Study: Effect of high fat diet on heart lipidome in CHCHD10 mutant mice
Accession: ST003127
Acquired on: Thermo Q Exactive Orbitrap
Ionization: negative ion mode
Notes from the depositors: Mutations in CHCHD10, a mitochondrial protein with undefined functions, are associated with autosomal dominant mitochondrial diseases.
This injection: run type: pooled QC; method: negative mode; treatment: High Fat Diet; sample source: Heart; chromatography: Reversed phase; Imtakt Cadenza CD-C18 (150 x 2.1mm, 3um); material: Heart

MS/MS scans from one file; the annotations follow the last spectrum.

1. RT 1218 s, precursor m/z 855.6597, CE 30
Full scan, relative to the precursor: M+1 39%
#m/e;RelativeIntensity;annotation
168.0434;100;C4H11NO4P-
78.9590;91;O3P-
795.6458;87;
305.2483;15;C20H33O2-
283.2643;15;C18H35O2-
304.2357;15;
303.2328;14;C20H31O2-
307.2641;12;C20H35O2-
61.9881;11;
796.6382;9;
157.2065;9;
650.4019;8;
795.8878;8;
727.1973;8;
128.1030;8;
111.1347;7;
59.0132;6;C2H3O2-
53.9760;6;
2. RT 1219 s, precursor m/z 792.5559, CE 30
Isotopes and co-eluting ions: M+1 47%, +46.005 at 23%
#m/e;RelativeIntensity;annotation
283.2645;100;C18H35O2-
329.2489;92;C22H33O2-
255.2333;67;C16H31O2-
285.2582;21;C21H33-
732.5951;19;
792.5543;19;precursor
140.0120;12;C2H7NO4P-
78.9589;10;O3P-
196.0377;9;C5H11NO5P-
59.0134;5;C2H3O2-
284.2687;4;
283.2339;4;
3. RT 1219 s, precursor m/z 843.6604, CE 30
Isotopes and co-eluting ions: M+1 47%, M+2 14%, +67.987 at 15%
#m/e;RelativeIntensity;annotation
783.6390;100;C45H88N2O6P- loss of C2H4O2
168.0430;100;C4H11NO4P-
78.9590;89;O3P-
784.6385;6;
61.9880;5;
4. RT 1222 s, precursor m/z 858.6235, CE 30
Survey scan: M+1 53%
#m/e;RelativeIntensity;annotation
307.2644;100;C20H35O2-
283.2642;38;C18H35O2-
798.6046;22;
168.0428;19;C4H11NO4P-
78.9589;16;O3P-
279.2329;15;C18H31O2-
311.2951;8;C20H39O2-
5. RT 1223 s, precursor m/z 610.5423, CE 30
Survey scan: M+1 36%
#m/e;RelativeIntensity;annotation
564.5357;100;C36H70NO3- loss of CH2O2
308.2954;81;C20H38NO-
265.2524;15;
282.2807;13;C18H36NO-
237.2233;11;C16H29O-
283.2635;11;C18H35O2-
534.5267;10;C35H68NO2- loss of C2H4O3
224.8339;9;
399.3316;9;
263.2390;8;C18H31O-
61.9880;7;
53.9323;7;
101.0664;7;
6. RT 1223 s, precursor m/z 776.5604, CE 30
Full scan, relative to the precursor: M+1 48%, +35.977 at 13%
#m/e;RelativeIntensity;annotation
329.2489;100;C22H33O2-
776.5616;28;precursor
464.3130;28;
285.2604;19;
196.0383;11;C5H11NO5P-
140.0117;7;C2H7NO4P-
446.3050;6;C23H45NO5P-
327.2332;5;C22H31O2-
78.9590;4;O3P-
7. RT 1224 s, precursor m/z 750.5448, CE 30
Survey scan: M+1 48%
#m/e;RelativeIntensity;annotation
303.2331;100;C20H31O2-
464.3164;18;
750.5421;18;precursor
331.2645;11;C22H35O2-
259.2435;8;C19H31-
78.9590;8;O3P-
196.0375;5;C5H11NO5P-
446.3026;4;C23H45NO5P-
8. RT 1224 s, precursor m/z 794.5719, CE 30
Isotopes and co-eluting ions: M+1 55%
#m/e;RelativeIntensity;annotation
331.2643;100;C22H35O2-
283.2639;62;C18H35O2-
255.2329;45;C16H31O2-
256.2365;43;
794.5654;17;precursor
734.5938;11;
303.2330;10;C20H31O2-
140.0117;6;C2H7NO4P-
284.2690;5;
78.9591;5;O3P-
257.2390;5;
733.6010;4;
311.2950;4;C20H39O2-
9. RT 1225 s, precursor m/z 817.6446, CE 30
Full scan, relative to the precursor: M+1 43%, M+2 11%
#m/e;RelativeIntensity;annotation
757.6229;100;C43H86N2O6P- loss of C2H4O2
168.0431;80;C4H11NO4P-
78.9590;69;O3P-
758.6277;8;
10. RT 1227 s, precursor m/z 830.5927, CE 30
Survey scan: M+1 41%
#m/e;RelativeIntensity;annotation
279.2328;100;C18H31O2-
283.2642;38;C18H35O2-
770.5674;23;
78.9589;20;O3P-
168.0428;15;C4H11NO4P-
281.2491;5;C18H33O2-
265.1482;4;
11. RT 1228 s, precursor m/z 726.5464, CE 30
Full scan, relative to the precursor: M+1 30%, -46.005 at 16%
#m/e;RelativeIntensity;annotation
279.2329;100;C18H31O2-
115.9208;29;
726.5440;14;precursor
116.9209;13;
162.8942;10;
158.9754;5;
78.9590;5;O3P-
117.9188;5;
267.2703;5;C18H35O-
281.2489;5;C18H33O2-
464.3098;5;
12. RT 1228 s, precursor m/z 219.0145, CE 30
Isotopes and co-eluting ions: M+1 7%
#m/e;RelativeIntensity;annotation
129.0193;100;C5H5O4- loss of C2H2O4
71.0135;72;C3H3O2-
111.0089;71;C5H3O3-
99.0087;50;C4H3O3-
57.0341;22;C3H5O-
83.0138;21;C4H3O2-
85.0295;17;C4H5O2-
67.0186;12;C4H3O-
73.0297;12;C3H5O2-
72.0212;10;
68.9982;10;C3HO2-
154.0265;9;
51.0595;7;
13. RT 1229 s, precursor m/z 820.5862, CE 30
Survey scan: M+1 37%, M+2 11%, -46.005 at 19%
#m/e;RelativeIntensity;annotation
311.2957;100;C20H39O2-
329.2493;75;C22H33O2-
281.2486;48;C18H33O2-
283.2619;36;
282.2527;22;
168.0436;20;C4H11NO4P-
78.9590;18;O3P-
760.6226;18;
279.2322;16;C18H31O2-
820.5800;15;precursor
61.9879;13;
305.2484;12;C20H33O2-
196.0373;11;C5H11NO5P-
338.2676;10;
287.7193;10;
150.8191;10;
218.2659;10;
112.8464;9;
14. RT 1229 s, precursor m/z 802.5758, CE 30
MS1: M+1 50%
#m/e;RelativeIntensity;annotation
327.2334;100;C22H31O2-
492.3462;51;C25H51NO6P-
283.2429;47;C21H31-
802.5771;46;precursor
78.9590;25;O3P-
140.0118;19;C2H7NO4P-
474.3379;16;
196.0376;14;C5H11NO5P-
229.1964;10;C17H25-
59.0134;9;C2H3O2-
295.2996;5;
15. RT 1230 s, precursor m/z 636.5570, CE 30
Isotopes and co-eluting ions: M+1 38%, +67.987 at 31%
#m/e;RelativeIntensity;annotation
590.5501;100;C38H72NO3- loss of CH2O2
336.3285;24;
114.8928;13;
149.9740;11;
370.4419;11;
277.9548;11;
83.9151;11;
51.9442;8;
57.0310;7;
16. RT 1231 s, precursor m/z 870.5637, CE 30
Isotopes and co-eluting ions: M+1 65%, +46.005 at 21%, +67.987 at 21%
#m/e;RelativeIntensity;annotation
327.2343;100;
802.5789;65;
279.2324;26;C18H31O2-
283.2422;22;C21H31-
456.0883;18;
303.2342;18;
78.9588;17;O3P-
637.9009;17;
775.2751;17;
303.7843;16;
492.3421;15;C23H52NNaO6P-
229.2436;15;
165.9926;15;
230.0826;14;C13H12NO3-
113.0863;12;
17. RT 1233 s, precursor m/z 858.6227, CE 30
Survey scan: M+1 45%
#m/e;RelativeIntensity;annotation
307.2643;100;C20H35O2-
283.2642;39;C18H35O2-
168.0432;26;C4H11NO4P-
798.6225;20;
78.9589;19;O3P-
279.2315;14;
236.1062;6;C9H19NO4P-
221.1544;6;C14H21O2-
481.8543;5;
679.3128;4;
152.9947;4;
18. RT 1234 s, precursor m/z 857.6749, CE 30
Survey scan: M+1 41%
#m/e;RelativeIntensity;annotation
168.0432;100;C4H11NO4P-
797.6600;78;
78.9588;68;O3P-
307.2640;44;C20H35O2-
283.2658;11;
510.6205;7;
297.0985;7;
84.9929;7;C3HO3-
19. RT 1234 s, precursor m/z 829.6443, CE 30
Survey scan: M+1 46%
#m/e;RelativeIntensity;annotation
769.6205;100;C44H86N2O6P- loss of C2H4O2
78.9589;98;O3P-
279.2335;76;C18H31O2-
168.0431;74;C4H11NO4P-
281.2487;41;C18H33O2-
283.2657;38;
780.0759;12;
146.0542;11;
154.0334;10;
264.1931;10;
61.9881;9;
57.0049;9;
90.1053;9;
64.9933;8;
20. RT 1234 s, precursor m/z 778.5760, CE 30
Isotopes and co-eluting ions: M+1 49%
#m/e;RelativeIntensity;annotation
331.2644;100;C22H35O2-
778.5778;15;precursor
464.3156;11;C23H47NO6P-
78.9590;6;O3P-
446.3058;6;
140.0119;5;C2H7NO4P-
196.0378;4;C5H11NO5P-
21. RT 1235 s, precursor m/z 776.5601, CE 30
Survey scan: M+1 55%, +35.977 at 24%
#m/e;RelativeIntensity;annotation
329.2486;100;C22H33O2-
464.3148;27;C23H47NO6P-
776.5538;24;precursor
285.2594;23;C21H33-
196.0384;12;C5H11NO5P-
78.9589;10;O3P-
327.2313;10;C15H36O5P-
446.3004;10;
140.0117;9;C2H7NO4P-
499.5759;7;
683.2829;7;
481.9401;6;
457.7380;6;
760.4271;6;
258.8875;6;
397.2719;6;C19H42O6P-
22. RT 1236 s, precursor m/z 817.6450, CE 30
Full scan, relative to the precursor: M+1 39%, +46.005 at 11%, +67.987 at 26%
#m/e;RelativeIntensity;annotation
757.6240;100;C43H86N2O6P- loss of C2H4O2
168.0429;70;C4H11NO4P-
78.9590;69;O3P-
613.3450;6;
547.5986;5;
717.4745;5;
281.2464;5;
146.9470;4;
23. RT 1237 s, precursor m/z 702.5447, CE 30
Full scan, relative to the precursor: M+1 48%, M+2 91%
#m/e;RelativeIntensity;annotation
255.2331;100;C16H31O2-
283.2643;29;C18H35O2-
702.5427;17;precursor
464.3153;6;C23H47NO6P-
140.0118;4;C2H7NO4P-
24. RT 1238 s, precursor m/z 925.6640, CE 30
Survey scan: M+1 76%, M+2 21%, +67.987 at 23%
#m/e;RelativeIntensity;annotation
112.9856;100;C2H2NaO4-
797.6492;10;
168.0434;10;
78.9587;5;O3P-
25. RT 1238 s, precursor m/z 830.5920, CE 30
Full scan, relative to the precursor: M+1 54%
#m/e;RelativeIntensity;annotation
279.2330;100;C18H31O2-
283.2643;37;C18H35O2-
770.5645;27;
78.9591;20;O3P-
168.0430;18;C4H11NO4P-
771.6354;6;
329.2483;6;C22H33O2-

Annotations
1 (855.6597): Composition C48H92N2O8P-; not identified further.
2 (792.5559): Fragments are those of a phosphatidylethanolamine. Mass fits PE 18:0_22:5, C45H80NO8P, as [M-H]-. Double-bond positions are not determined.
3 (843.6604): Level 3: SM 41:2;O2 | C46H91N2O6P | [M+HCOO]-.
4 (858.6235): phosphatidylcholine; PC 18:0_20:2; C46H88NO8P; [M+HCOO]-.
5 (610.5423): Composition C37H72NO5-; not identified further.
6 (776.5604): C45H79NO7P-; most likely C45H80NO7P as [M-H]-. No structure assigned. Likely class: Glycerophospholipids.
7 (750.5448): C43H77NO7P-; most likely C43H78NO7P as [M-H]-. No structure assigned. Likely class: Glycerophospholipids.
8 (794.5719): Level 3: PE 18:0_22:4 | C45H82NO8P | [M-H]-.
9 (817.6446): Lipid: SM 39:1;O2 (C44H89N2O6P, [M+HCOO]-).
10 (830.5927): [M+HCOO]- of PC 18:0_18:2, C44H84NO8P (rule-based lipid annotation). Chain lengths come from the fragments; sn-positions and double-bond positions are open.
11 (726.5464): Composition C41H77NO7P-; not identified further. Likely class: Glycerophospholipids.
12 (219.0145): Composition C7H7O8-; not identified further.
13 (820.5862): PE 20:0_22:5, C47H84NO8P, [M-H]-; phosphatidylethanolamine by its class-specific fragments. Double-bond positions are not determined.
14 (802.5758): Composition C47H81NO7P-; not identified further.
15 (636.5570): Composition C39H74NO5-; not identified further.
16 (870.5637): Lipid PE O-42:7 (C47H82NO7P, [M-H+HCOONa]-); chains and positions are not fixed. Another ion of the same compound would help confirm this.
17 (858.6227): Lipid PC 38:2 (C46H88NO8P, [M+HCOO]-); chains and positions are not fixed.
18 (857.6749): Lipid SM 42:2;O2 (C47H93N2O6P, [M+HCOO]-); chains and positions are not fixed.
19 (829.6443): Fragments are those of a sphingomyelin. Mass fits SM 40:2;O2, C45H89N2O6P, as [M+HCOO]-.
20 (778.5760): Composition C45H81NO7P-; not identified further. Likely class: Glycerophospholipids.
21 (776.5601): C45H79NO7P-; most likely C45H80NO7P as [M-H]-. No structure assigned. Likely class: Glycerophospholipids.
22 (817.6450): Level 3: SM 39:1;O2 | C44H89N2O6P | [M+HCOO]-. Sum composition; the individual chains are not resolved.
23 (702.5447): Composition C39H77NO7P-; not identified further. Likely class: Glycerophospholipids.
24 (925.6640): Composition C49H95N2NaO10P-; not identified further. Another ion of the same compound would help confirm this.
25 (830.5920): C45H85NO10P-; most likely C44H84NO8P as [M+HCOO]-. No structure assigned. Likely class: Glycerophospholipids.
